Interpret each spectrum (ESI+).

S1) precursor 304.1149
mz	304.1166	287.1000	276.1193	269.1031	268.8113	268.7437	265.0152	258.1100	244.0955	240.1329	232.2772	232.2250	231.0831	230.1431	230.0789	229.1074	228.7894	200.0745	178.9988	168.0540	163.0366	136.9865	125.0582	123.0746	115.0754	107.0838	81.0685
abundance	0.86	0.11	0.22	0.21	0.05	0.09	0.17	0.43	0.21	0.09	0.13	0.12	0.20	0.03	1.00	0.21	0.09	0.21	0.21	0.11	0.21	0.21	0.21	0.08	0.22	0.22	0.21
ann	C16H18NO5+ precursor	-	C15H18NO4+ (CO lost)	C16H15NO3+•	-	-	-	C15H16NO3+ (CH2O2 lost)	C14H14NO3+ (C2H4O2 lost)	-	-	-	-	-	C13H12NO3+ (C3H6O2 lost)	C14H15NO2+•	-	-	-	-	C9H7O3+	-	C7H9O2+	-	C6H11O2+	C8H11+	C6H9+
What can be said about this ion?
Ion formula probably C16H18NO5+. Confidence 0.57. Elutes at 1310 s.

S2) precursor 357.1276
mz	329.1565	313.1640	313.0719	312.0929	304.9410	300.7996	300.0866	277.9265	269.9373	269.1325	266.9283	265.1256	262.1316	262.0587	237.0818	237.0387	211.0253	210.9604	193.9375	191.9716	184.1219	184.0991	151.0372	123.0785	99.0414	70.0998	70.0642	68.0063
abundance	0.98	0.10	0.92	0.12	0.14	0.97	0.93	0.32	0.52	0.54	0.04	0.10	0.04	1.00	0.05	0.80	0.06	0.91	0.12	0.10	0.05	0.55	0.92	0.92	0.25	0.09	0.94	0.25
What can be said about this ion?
No confident match or formula. Elutes at 1346 s.

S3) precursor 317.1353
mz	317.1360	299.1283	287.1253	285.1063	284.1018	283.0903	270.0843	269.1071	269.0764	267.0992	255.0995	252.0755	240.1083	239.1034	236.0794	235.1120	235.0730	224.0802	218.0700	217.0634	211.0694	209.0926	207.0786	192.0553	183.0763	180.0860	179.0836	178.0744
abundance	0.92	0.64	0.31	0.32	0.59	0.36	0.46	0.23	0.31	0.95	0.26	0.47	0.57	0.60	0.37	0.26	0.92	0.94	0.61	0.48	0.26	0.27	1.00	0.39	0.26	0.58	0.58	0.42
ann	C18H21O5+ precursor	-	C17H19O4+ (CH2O lost)	-	C17H16O4+•	-	-	-	-	C17H15O3+ (CH6O2 lost)	C16H15O3+ (C2H6O2 lost)	C16H12O3+•	-	C16H15O2+ (C2H6O3 lost)	-	-	C16H11O2+ (C2H10O3 lost)	C15H12O2+•	C16H10O+•	C16H9O+	-	-	C15H11O+	-	-	-	C14H11+	-
Which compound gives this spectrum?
Ion C18H21O5+, likely [M+H]+ of C18H20O5; structure open. Confidence 0.92. Elutes at 1309 s.

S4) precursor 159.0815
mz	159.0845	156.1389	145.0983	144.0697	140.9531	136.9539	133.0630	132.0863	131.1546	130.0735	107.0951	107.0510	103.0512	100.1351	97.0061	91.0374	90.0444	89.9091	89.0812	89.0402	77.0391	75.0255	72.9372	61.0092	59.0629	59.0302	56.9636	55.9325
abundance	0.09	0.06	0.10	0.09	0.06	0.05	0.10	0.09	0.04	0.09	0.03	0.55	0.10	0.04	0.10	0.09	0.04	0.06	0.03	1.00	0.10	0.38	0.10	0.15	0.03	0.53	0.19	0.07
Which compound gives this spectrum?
Unassigned. Elutes at 1306 s.

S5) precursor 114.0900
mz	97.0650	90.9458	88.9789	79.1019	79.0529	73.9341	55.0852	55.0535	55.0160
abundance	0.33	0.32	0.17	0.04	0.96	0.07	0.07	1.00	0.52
ann	C6H9O+ (NH3 lost)	-	-	-	C6H7+ (H2O + NH3 lost)	-	-	C4H7+ (C2H5NO lost)	-
What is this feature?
Ion formula C6H12NO+; adduct and structure open. Confidence 0.96. Elutes at 1351 s.

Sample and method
Sample origin: Brachypodium distachyon
Mass spectrometer: 6520 Quadrupole Time-of-Flight LC/MS
Material: plant growth solution
Strain: Bd21 and SBW25
Study: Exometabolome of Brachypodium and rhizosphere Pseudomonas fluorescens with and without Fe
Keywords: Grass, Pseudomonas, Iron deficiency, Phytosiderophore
